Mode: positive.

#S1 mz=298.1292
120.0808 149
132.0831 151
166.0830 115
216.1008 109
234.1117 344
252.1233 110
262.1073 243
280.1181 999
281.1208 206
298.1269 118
Ion C14H20NO6+, likely [M+H]+ of C14H19NO6; structure open. Likely class: Carboxylic acids and derivatives. (p = 0.93). Elutes at 0.6 min.
Peaks: 298.1269 C14H20NO6+ precursor; 280.1181 C14H18NO5+ (H2O lost); 262.1073 C14H16NO4+ (2 H2O lost); 252.1233 C13H18NO4+ (CH2O2 lost); 234.1117 C13H16NO3+ (CH2O2 + H2O lost); 216.1008 C13H14NO2+ (CH6O4 lost); 120.0808 C8H10N+ (C6H10O6 lost)
Chance of each structure for C14H19NO6 [M+H]+: O=C(O)C(Cc1ccccc1)NCC1(O)OCC(O)C1O (0.24); O=C(O)C(Cc1ccccc1)NCC(=O)C(O)C(O)CO (0.19); something else (0.57)

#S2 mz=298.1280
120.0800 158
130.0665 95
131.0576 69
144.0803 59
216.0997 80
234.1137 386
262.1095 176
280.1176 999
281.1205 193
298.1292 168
Ion C14H20NO6+, likely [M+H]+ of C14H19NO6; structure open. Likely class: Carboxylic acids and derivatives. (p = 0.93). Elutes at 0.6 min.
Peaks: 298.1292 C14H20NO6+ precursor; 280.1176 C14H18NO5+ (H2O lost); 234.1137 C13H16NO3+ (CH2O2 + H2O lost); 144.0803 C10H10N+ (C4H10O6 lost); 120.0800 C8H10N+ (C6H10O6 lost)
Chance of each structure for C14H19NO6 [M+H]+: O=C(O)C(Cc1ccccc1)NCC1(O)OCC(O)C1O (0.24); O=C(O)C(Cc1ccccc1)NCC(=O)C(O)C(O)CO (0.19); something else (0.57)

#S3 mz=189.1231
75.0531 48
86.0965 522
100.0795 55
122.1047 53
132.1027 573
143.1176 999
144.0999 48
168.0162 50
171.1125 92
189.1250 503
Gly-Leu, C8H16N2O3, [M+H]+, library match (level 2). SMILES CC(C)CC(NC(=O)CN)C(=O)O The isomer Gly-Ile (CCC(C)C(N=C(O)CN)C(=O)O) fits about as well. Belongs to Carboxylic acids and derivatives. Elutes at 0.6 min.
Peaks: 189.1250 C8H17N2O3+ precursor; 171.1125 C8H15N2O2+ (H2O lost); 143.1176 C7H15N2O+ (CH2O2 lost); 132.1027 C6H14NO2+ (C2H3NO lost); 86.0965 C5H12N+ (C3H5NO3 lost)

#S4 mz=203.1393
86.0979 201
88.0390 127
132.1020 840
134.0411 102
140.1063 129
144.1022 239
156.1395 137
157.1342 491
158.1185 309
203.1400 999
Ion C9H19N2O3+, likely [M+H]+ of C9H18N2O3; structure open. Likely class: Carboxylic acids and derivatives. (p = 0.95). Elutes at 0.6 min.
Peaks: 203.1400 C9H19N2O3+ precursor; 158.1185 C8H16NO2+ (CH3NO lost); 157.1342 C8H17N2O+ (CH2O2 lost); 144.1022 C7H14NO2+ (C2H5NO lost); 140.1063 C8H14NO+ (CH5NO2 lost); 132.1020 C6H14NO2+ (C3H5NO lost); 88.0390 C3H6NO2+ (C6H13NO lost)
Chance of each structure for C9H18N2O3 [M+H]+: Ala-Leu, CC(C)CC(NC(=O)C(C)N)C(=O)O (0.35); Ala-Ile, CCC(C)C(NC(=O)C(C)N)C(=O)O (0.24); H-Beta-Ala-Leu-OH, CC(C)CC(NC(=O)CCN)C(=O)O (0.05); something else (0.36)

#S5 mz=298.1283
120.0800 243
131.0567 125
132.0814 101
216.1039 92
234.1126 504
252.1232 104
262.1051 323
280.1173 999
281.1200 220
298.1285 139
Ion C14H20NO6+, likely [M+H]+ of C14H19NO6; structure open. Likely class: Carboxylic acids and derivatives. (p = 0.95). Elutes at 0.6 min.
Peaks: 298.1285 C14H20NO6+ precursor; 280.1173 C14H18NO5+ (H2O lost); 252.1232 C13H18NO4+ (CH2O2 lost); 234.1126 C13H16NO3+ (CH2O2 + H2O lost); 132.0814 C9H10N+ (C5H10O6 lost); 120.0800 C8H10N+ (C6H10O6 lost)
Chance of each structure for C14H19NO6 [M+H]+: O=C(O)C(Cc1ccccc1)NCC1(O)OCC(O)C1O (0.24); O=C(O)C(Cc1ccccc1)NCC(=O)C(O)C(O)CO (0.19); something else (0.57)

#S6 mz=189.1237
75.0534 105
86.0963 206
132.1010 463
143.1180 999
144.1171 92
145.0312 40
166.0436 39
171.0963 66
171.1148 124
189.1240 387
Level 2: Gly-Leu | C8H16N2O3 | [M+H]+ | CC(C)CC(NC(=O)CN)C(=O)O Regioisomers cannot be ruled out by MS2. Class: Organic acids and derivatives > Carboxylic acids and derivatives. Elutes at 0.6 min.
Peaks: 189.1240 C8H17N2O3+ precursor; 143.1180 C7H15N2O+ (CH2O2 lost); 132.1010 C6H14NO2+ (C2H3NO lost); 86.0963 C5H12N+ (C3H5NO3 lost)

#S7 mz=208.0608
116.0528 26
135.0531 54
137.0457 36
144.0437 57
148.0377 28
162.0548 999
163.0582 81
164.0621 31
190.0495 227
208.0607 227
Ion C10H10NO4+, likely [M+H]+ of C10H9NO4; structure open. (p = 0.97). Elutes at 0.6 min.
Peaks: 208.0607 C10H10NO4+ precursor; 190.0495 C10H8NO3+ (H2O lost); 162.0548 C9H8NO2+ (CH2O2 lost); 144.0437 C9H6NO+ (CH2O2 + H2O lost)
Chance of each structure for C10H9NO4 [M+H]+: 2-(6-hydroxy-2-oxo-1,3-dihydroindol-3-yl)acetic acid, O=C(O)CC1C(=O)Nc2cc(O)ccc21 (0.08); 2-(7-hydroxy-2-oxo-1,3-dihydroindol-3-yl)acetic acid, O=C(O)CC1C(=O)Nc2c(O)cccc21 (0.07); 2-(5-hydroxy-2-oxo-1,3-dihydroindol-3-yl)acetic acid, O=C(O)CC1C(=O)Nc2ccc(O)cc21 (in silico) (0.05); something else (0.80)

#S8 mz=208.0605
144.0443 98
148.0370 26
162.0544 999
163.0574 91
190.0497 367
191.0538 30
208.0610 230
Ion formula C10H10NO4+; adduct and structure open. (p = 1.00). Elutes at 0.6 min.
Peaks: 208.0610 C10H10NO4+ precursor; 190.0497 C10H8NO3+ (H2O lost); 162.0544 C9H8NO2+ (CH2O2 lost); 144.0443 C9H6NO+ (CH2O2 + H2O lost)

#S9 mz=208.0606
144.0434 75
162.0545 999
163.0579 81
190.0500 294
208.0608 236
Ion formula C10H10NO4+; adduct and structure open. (p = 1.00). Elutes at 0.7 min.
Peaks: 208.0608 C10H10NO4+ precursor; 190.0500 C10H8NO3+ (H2O lost); 162.0545 C9H8NO2+ (CH2O2 lost); 144.0434 C9H6NO+ (CH2O2 + H2O lost)

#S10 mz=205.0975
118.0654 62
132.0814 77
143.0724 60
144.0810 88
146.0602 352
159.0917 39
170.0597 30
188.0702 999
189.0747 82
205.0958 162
[M+H]+ of Tryptophan (C11H12N2O2); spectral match. NC(Cc1c[nH]c2ccccc12)C(=O)O Alternative with the same formula: O=C(O)CNCc1c[nH]c2ccccc12. Class: Organoheterocyclic compounds / Indoles and derivatives. Elutes at 0.9 min.
Peaks: 205.0958 C11H13N2O2+ precursor; 188.0702 C11H10NO2+ (NH3 lost); 170.0597 C11H8NO+ (H2O + NH3 lost); 159.0917 C10H11N2+ (CH2O2 lost); 146.0602 C9H8NO+ (C2H5NO lost); 144.0810 C10H10N+ (CH3NO2 lost); 132.0814 C9H10N+ (C2H3NO2 lost); 118.0654 C8H8N+ (C3H5NO2 lost)

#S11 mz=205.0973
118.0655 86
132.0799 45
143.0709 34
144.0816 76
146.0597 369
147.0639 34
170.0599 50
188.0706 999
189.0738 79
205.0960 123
Level 2: Tryptophan | C11H12N2O2 | [M+H]+ | NC(Cc1c[nH]c2ccccc12)C(=O)O Could also be O=C(O)CNCc1c[nH]c2ccccc12. (Indoles and derivatives). Elutes at 0.9 min.
Peaks: 205.0960 C11H13N2O2+ precursor; 188.0706 C11H10NO2+ (NH3 lost); 170.0599 C11H8NO+ (H2O + NH3 lost); 146.0597 C9H8NO+ (C2H5NO lost); 144.0816 C10H10N+ (CH3NO2 lost); 132.0799 C9H10N+ (C2H3NO2 lost); 118.0655 C8H8N+ (C3H5NO2 lost)

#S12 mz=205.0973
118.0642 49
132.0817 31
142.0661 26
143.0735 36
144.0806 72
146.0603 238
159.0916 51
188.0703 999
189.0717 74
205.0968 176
Level 2: Tryptophan | C11H12N2O2 | [M+H]+ | NC(Cc1c[nH]c2ccccc12)C(=O)O Could also be O=C(O)CNCc1c[nH]c2ccccc12. Class: Indoles and derivatives. Elutes at 0.9 min.
Peaks: 205.0968 C11H13N2O2+ precursor; 188.0703 C11H10NO2+ (NH3 lost); 159.0916 C10H11N2+ (CH2O2 lost); 146.0603 C9H8NO+ (C2H5NO lost); 144.0806 C10H10N+ (CH3NO2 lost); 132.0817 C9H10N+ (C2H3NO2 lost); 118.0642 C8H8N+ (C3H5NO2 lost)

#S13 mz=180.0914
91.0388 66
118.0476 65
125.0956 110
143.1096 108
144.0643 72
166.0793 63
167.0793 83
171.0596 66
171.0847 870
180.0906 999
Unassigned. Elutes at 1.0 min.

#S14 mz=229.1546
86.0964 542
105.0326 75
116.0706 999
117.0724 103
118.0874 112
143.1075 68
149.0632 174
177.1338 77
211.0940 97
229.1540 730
Ion C11H21N2O3+, likely [M+H]+ of C11H20N2O3; structure open. Likely class: Carboxylic acids and derivatives. (p = 0.96). Elutes at 1.0 min.
Peaks: 229.1540 C11H21N2O3+ precursor; 143.1075 C8H15O2+ (C3H6N2O lost); 116.0706 C5H10NO2+ (C6H11NO lost); 105.0326 C7H5O+ (C4H16N2O2 lost); 86.0964 C5H12N+ (C6H9NO3 lost)
Chance of each structure for C11H20N2O3 [M+H]+: H-Ile-Pro-OH, CCC(C)C(N)C(=O)N1CCCC1C(=O)O (0.20); Leucylproline, CC(C)CC(N)C(=O)N1CCCC1C(=O)O (0.10); something else (0.70)

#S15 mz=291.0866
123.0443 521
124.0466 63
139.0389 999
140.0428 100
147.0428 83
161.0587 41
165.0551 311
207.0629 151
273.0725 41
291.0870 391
Level 2: epicatechin | C15H14O6 | [M+H]+ | Oc1cc(O)c2c(c1)OC(c1ccc(O)c(O)c1)C(O)C2 Alternative with the same formula: 3`,4,4`,5,7-Pentahydroxyflavan (Oc1cc(O)c2c(c1)OC(c1ccc(O)c(O)c1)CC2O). (Flavonoids). Elutes at 1.6 min.
Peaks: 291.0870 C15H15O6+ precursor; 165.0551 C9H9O3+ (C6H6O3 lost); 139.0389 C7H7O3+ (C8H8O3 lost); 123.0443 C7H7O2+ (C8H8O4 lost)

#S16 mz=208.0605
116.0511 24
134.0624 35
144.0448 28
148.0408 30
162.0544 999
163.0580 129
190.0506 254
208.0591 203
Ion C10H10NO4+, likely [M+H]+ of C10H9NO4; structure open. (p = 0.98). Elutes at 1.6 min.
Peaks: 208.0591 C10H10NO4+ precursor; 190.0506 C10H8NO3+ (H2O lost); 162.0544 C9H8NO2+ (CH2O2 lost)
Chance of each structure for C10H9NO4 [M+H]+: 2-(6-hydroxy-2-oxo-1,3-dihydroindol-3-yl)acetic acid, O=C(O)CC1C(=O)Nc2cc(O)ccc21 (0.08); 2-(7-hydroxy-2-oxo-1,3-dihydroindol-3-yl)acetic acid, O=C(O)CC1C(=O)Nc2c(O)cccc21 (0.07); 2-(5-hydroxy-2-oxo-1,3-dihydroindol-3-yl)acetic acid, O=C(O)CC1C(=O)Nc2ccc(O)cc21 (in silico) (0.05); something else (0.80)

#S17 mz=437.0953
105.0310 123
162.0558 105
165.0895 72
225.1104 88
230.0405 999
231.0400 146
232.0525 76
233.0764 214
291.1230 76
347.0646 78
Ion C20H18N2NaO8+, likely [2M+Na]+ of C10H9NO4; structure open. Another ion of the same compound would help confirm this. (p = 0.90). Elutes at 1.6 min.
Peaks: 233.0764 C8H13N2O6+; 231.0400 C11H7N2O4+; 162.0558 C9H8NO2+; 105.0310 C5H6NaO+

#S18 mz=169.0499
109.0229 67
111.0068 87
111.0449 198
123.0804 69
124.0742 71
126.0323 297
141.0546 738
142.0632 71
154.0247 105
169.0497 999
Ion C8H9O4+, likely [M+H]+ of C8H8O4; structure open. (p = 0.93). Elutes at 1.6 min.
Peaks: 169.0497 C8H9O4+ precursor; 141.0546 C7H9O3+ (CO lost); 111.0449 C6H7O2+ (C2H2O2 lost); 111.0068 C5H3O3+ (C3H6O lost)
Chance of each structure for C8H8O4 [M+H]+: 2,6-Dimethoxyquinone, COC1=CC(=O)C=C(OC)C1=O (0.29); 3-methoxy-6-methylcyclohex-5-ene-1,2,4-trione, COC1C(=O)C=C(C)C(=O)C1=O (0.11); 3-methoxy-5-methylcyclohex-5-ene-1,2,4-trione, COC1C(=O)C(=O)C=C(C)C1=O (0.09); something else (0.51)

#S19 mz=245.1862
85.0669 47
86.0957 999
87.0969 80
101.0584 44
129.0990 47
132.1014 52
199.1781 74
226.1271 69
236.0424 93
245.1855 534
Ion C12H25N2O3+, likely [M+H]+ of C12H24N2O3; structure open. Likely class: Carboxylic acids and derivatives. (p = 0.94). Elutes at 1.7 min.
Peaks: 245.1855 C12H25N2O3+ precursor; 132.1014 C6H14NO2+ (C6H11NO lost); 86.0957 C5H12N+ (C7H13NO3 lost)
Chance of each structure for C12H24N2O3 [M+H]+: Leucylleucine, CC(C)CC(N)C(=O)NC(CC(C)C)C(=O)O (0.26); H-Leu-Ile-OH, CCC(C)C(NC(=O)C(N)CC(C)C)C(=O)O (0.14); H-Ile-Leu-OH, CCC(C)C(N)C(=O)NC(CC(C)C)C(=O)O (0.08); 2-(2-aminohexanoylamino)-4-methylpentanoic acid, CCCCC(N)C(=O)NC(CC(C)C)C(=O)O (0.08); Isoleucylisoleucine, CCC(C)C(N)C(=O)NC(C(=O)O)C(C)CC (0.04); something else (0.40)

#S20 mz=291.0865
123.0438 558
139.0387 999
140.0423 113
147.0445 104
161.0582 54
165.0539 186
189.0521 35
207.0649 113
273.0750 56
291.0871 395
epicatechin, C15H14O6, [M+H]+, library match (level 2). SMILES C1(O)Cc2c(O)cc(O)cc2OC1c1ccc(O)c(O)c1 Alternative with the same formula: 3`,4,4`,5,7-Pentahydroxyflavan (Oc1cc(O)c2c(c1)OC(c1ccc(O)c(O)c1)CC2O). Class: Flavonoids. Elutes at 1.7 min.
Peaks: 291.0871 C15H15O6+ precursor; 207.0649 C11H11O4+ (C4H4O2 lost); 165.0539 C9H9O3+ (C6H6O3 lost); 147.0445 C9H7O2+ (C6H8O4 lost); 139.0387 C7H7O3+ (C8H8O3 lost); 123.0438 C7H7O2+ (C8H8O4 lost)

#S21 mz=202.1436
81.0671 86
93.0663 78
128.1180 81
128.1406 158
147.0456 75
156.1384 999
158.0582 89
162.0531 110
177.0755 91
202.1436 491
Ion formula C10H20NO3+; adduct and structure open. (p = 0.92). Elutes at 1.8 min.
Peaks: 202.1436 C10H20NO3+ precursor; 156.1384 C9H18NO+ (CH2O2 lost)

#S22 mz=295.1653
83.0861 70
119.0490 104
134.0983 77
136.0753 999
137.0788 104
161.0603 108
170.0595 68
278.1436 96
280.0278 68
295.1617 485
Ion C15H23N2O4+, likely [M+H]+ of C15H22N2O4; structure open. Likely class: Carboxylic acids and derivatives. (p = 0.94). Elutes at 1.9 min.
Peaks: 161.0603 C10H9O2+ (C5H14N2O2 lost); 136.0753 C8H10NO+ (C7H13NO3 lost); 119.0490 C8H7O+ (C7H16N2O3 lost); 83.0861 C6H11+

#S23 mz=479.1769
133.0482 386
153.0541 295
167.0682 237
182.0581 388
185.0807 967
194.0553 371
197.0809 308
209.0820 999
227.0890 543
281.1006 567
[M+H]+ of C20H30O13. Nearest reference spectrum Kelampayoside A, COc1cc(OC2OC(COC3OCC(O)(CO)C3O)C(O)C(O)C2O)cc(OC)c1OC; the fit is partial, so an isomer is as likely. The spectrum does not separate it from 2-[(3,4,5-trihydroxyoxan-2-yl)oxymethyl]-6-(3,4,5-trimethoxyphenoxy)oxane-3,4,5-triol (COc1cc(OC2OC(COC3OCC(O)C(O)C3O)C(O)C(O)C2O)cc(OC)c1OC). Compound class: Organic oxygen compounds / Organooxygen compounds. Elutes at 2.0 min.
Peaks: 281.1006 C14H17O6+ (C6H14O7 lost); 209.0820 C11H13O4+; 197.0809 C10H13O4+; 185.0807 C9H13O4+; 182.0581 C9H10O4+•; 153.0541 C8H9O3+

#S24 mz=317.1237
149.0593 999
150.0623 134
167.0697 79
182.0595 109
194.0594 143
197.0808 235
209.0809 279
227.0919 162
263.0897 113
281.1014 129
Ion formula C14H21O8+; adduct and structure open. Possibly formed in the source. (p = 0.98). Elutes at 2.0 min.
Peaks: 281.1014 C14H17O6+ (2 H2O lost); 227.0919 C11H15O5+ (C3H6O3 lost); 209.0809 C11H13O4+ (C3H8O4 lost); 197.0808 C10H13O4+ (C4H8O4 lost); 167.0697 C9H11O3+ (C5H10O5 lost); 149.0593 C9H9O2+ (C5H12O6 lost)

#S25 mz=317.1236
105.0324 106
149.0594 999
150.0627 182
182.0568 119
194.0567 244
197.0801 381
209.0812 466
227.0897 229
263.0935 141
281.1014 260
Ion formula C14H21O8+; adduct and structure open. Possibly formed in the source. (p = 0.98). Elutes at 2.1 min.
Peaks: 281.1014 C14H17O6+ (2 H2O lost); 209.0812 C11H13O4+ (C3H8O4 lost); 197.0801 C10H13O4+ (C4H8O4 lost); 194.0567 C10H10O4+•; 182.0568 C9H10O4+•; 149.0594 C9H9O2+ (C5H12O6 lost)

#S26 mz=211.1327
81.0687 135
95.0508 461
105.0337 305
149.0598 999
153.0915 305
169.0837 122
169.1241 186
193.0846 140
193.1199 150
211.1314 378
Ion formula C12H19O3+; adduct and structure open. (p = 0.98). Elutes at 2.2 min.
Peaks: 211.1314 C12H19O3+ precursor; 153.0915 C9H13O2+ (C3H6O lost); 149.0598 C9H9O2+ (C3H10O lost); 105.0337 C7H5O+ (C5H14O2 lost)

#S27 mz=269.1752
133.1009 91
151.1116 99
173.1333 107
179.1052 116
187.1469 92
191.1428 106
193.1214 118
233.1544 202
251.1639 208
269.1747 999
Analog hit: 14-Hydroxy-Parthenolide | C=C1C(=O)OC2C1CCC(CO)=CCCC1(C)OC21 | [M+H]+ | delta +4.0313 | +H4. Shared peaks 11, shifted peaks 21. That gives C15H24O4 ([M+H]+). The link is tentative. Elutes at 2.2 min.
Peaks: 269.1747 C15H25O4+ precursor; 251.1639 C15H23O3+ (H2O lost); 233.1544 C15H21O2+ (2 H2O lost); 193.1214 C12H17O2+ (C3H8O2 lost); 191.1428 C13H19O+ (C2H6O3 lost); 173.1333 C13H17+ (C2H8O4 lost); 151.1116 C10H15O+ (C5H10O3 lost); 133.1009 C10H13+ (C5H12O4 lost)

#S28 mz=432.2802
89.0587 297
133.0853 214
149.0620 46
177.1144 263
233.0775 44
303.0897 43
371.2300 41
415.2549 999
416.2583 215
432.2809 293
Ion formula C18H42NO10+; adduct and structure open. Another ion of the same compound would help confirm this. (p = 0.94). Elutes at 2.4 min.
Peaks: 432.2809 C18H42NO10+ precursor; 415.2549 C18H39O10+ (NH3 lost); 177.1144 C11H15NO+•; 133.0853 C6H13O3+; 89.0587 C4H9O2+

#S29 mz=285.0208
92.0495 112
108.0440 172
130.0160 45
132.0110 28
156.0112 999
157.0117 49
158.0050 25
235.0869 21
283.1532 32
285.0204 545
Sulfachloropyridazine, Nc1ccc(S(=O)(=O)Nc2ccc(Cl)nn2)cc1; C10H9ClN4O2S, [M+H]+. No standard was run. Likely class: Benzene and substituted derivatives. (p = 0.91). Elutes at 2.5 min.
Peaks: 285.0204 C10H10ClN4O2S+ precursor; 156.0112 C6H6NO2S+ (C4H4ClN3 lost); 130.0160 C4H5ClN3+ (C6H5NO2S lost); 108.0440 C6H6NO+ (C4H4ClN3OS lost); 92.0495 C6H6N+ (C4H4ClN3O2S lost)
Chance of each structure for C10H9ClN4O2S [M+H]+: Sulfachloropyridazine, Nc1ccc(S(=O)(=O)Nc2ccc(Cl)nn2)cc1 (0.91); Sulfaclozine, Nc1ccc(S(=O)(=O)Nc2cncc(Cl)n2)cc1 (0.04); something else (0.05)

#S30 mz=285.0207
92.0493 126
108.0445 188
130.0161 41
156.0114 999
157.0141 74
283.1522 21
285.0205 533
Sulfachloropyridazine, Nc1ccc(S(=O)(=O)Nc2ccc(Cl)nn2)cc1; C10H9ClN4O2S, [M+H]+. No standard was run. Likely class: Benzene and substituted derivatives. (p = 0.91). Elutes at 2.6 min.
Peaks: 285.0205 C10H10ClN4O2S+ precursor; 156.0114 C6H6NO2S+ (C4H4ClN3 lost); 130.0161 C4H5ClN3+ (C6H5NO2S lost); 108.0445 C6H6NO+ (C4H4ClN3OS lost); 92.0493 C6H6N+ (C4H4ClN3O2S lost)
Chance of each structure for C10H9ClN4O2S [M+H]+: Sulfachloropyridazine, Nc1ccc(S(=O)(=O)Nc2ccc(Cl)nn2)cc1 (0.91); Sulfaclozine, Nc1ccc(S(=O)(=O)Nc2cncc(Cl)n2)cc1 (0.04); something else (0.05)

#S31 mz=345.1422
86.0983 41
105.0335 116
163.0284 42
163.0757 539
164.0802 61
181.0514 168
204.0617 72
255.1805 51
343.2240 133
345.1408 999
Ion formula C16H22N2NaO5+; adduct and structure open. Another ion of the same compound would help confirm this. (p = 0.92). Elutes at 2.6 min.
Peaks: 345.1408 C16H22N2NaO5+ precursor; 181.0514 C12H7NO+•; 163.0757 C10H11O2+ (C6H11N2NaO3 lost); 105.0335 C7H5O+

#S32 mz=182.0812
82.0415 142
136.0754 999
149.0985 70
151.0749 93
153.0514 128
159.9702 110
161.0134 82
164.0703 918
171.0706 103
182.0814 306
Ion C9H12NO3+, likely [M+H]+ of C9H11NO3; structure open. (p = 0.96). Elutes at 2.6 min.
Peaks: 182.0814 C9H12NO3+ precursor; 164.0703 C9H10NO2+ (H2O lost); 136.0754 C8H10NO+ (CH2O2 lost)

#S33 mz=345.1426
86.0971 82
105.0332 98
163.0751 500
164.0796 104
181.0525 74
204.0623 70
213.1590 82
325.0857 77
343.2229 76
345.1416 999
Ion formula C16H22N2NaO5+; adduct and structure open. Another ion of the same compound would help confirm this. (p = 0.91). Elutes at 2.6 min.
Peaks: 345.1416 C16H22N2NaO5+ precursor; 204.0623 C9H11NNaO3+ (C7H11NO2 lost); 181.0525 C12H7NO+•; 163.0751 C10H11O2+ (C6H11N2NaO3 lost); 105.0332 C7H5O+; 86.0971 C5H12N+

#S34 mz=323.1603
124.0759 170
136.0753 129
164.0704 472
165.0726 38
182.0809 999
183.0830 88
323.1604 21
Best ion formula, uncertain: C16H23N2O5+. (p = 0.51). Elutes at 2.6 min.
Peaks: 323.1604 C16H23N2O5+ precursor; 182.0809 C9H12NO3+ (C7H11NO2 lost); 164.0704 C9H10NO2+ (C7H13NO3 lost); 136.0753 C8H10NO+ (C8H13NO4 lost); 124.0759 C7H10NO+ (C9H13NO4 lost)

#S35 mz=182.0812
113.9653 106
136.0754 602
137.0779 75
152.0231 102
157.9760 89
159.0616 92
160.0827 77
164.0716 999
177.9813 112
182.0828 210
Ion C9H12NO3+, likely [M+H]+ of C9H11NO3; structure open. (p = 0.91). Elutes at 2.6 min.
Peaks: 182.0828 C9H12NO3+ precursor; 164.0716 C9H10NO2+ (H2O lost); 136.0754 C8H10NO+ (CH2O2 lost)

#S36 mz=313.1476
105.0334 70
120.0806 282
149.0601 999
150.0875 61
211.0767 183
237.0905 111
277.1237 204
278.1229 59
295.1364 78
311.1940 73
No annotation. Elutes at 2.6 min.

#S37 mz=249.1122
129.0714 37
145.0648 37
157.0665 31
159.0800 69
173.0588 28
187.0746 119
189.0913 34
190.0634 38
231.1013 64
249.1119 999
Ion formula C14H17O4+; adduct and structure open. (p = 1.00). Elutes at 2.7 min.
Peaks: 249.1119 C14H17O4+ precursor; 231.1013 C14H15O3+ (H2O lost); 190.0634 C11H10O3+•; 189.0913 C12H13O2+ (C2H4O2 lost); 187.0746 C12H11O2+ (C2H6O2 lost); 173.0588 C11H9O2+ (C3H8O2 lost); 159.0800 C11H11O+ (C3H6O3 lost); 145.0648 C10H9O+ (C4H8O3 lost)

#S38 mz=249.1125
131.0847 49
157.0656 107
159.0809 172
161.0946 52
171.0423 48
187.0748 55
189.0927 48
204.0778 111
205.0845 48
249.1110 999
Ion formula C14H17O4+; adduct and structure open. (p = 1.00). Elutes at 2.7 min.
Peaks: 249.1110 C14H17O4+ precursor; 204.0778 C12H12O3+•; 187.0748 C12H11O2+ (C2H6O2 lost); 159.0809 C11H11O+ (C3H6O3 lost); 157.0656 C11H9O+ (C3H8O3 lost); 131.0847 C10H11+ (C4H6O4 lost)

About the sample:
Sample origin: Homo sapiens
MS platform: maXis
Study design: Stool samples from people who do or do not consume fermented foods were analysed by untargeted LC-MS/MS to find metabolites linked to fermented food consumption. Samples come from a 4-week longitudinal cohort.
Sample metadata: material: feces
Dataset: Danone fermentation study
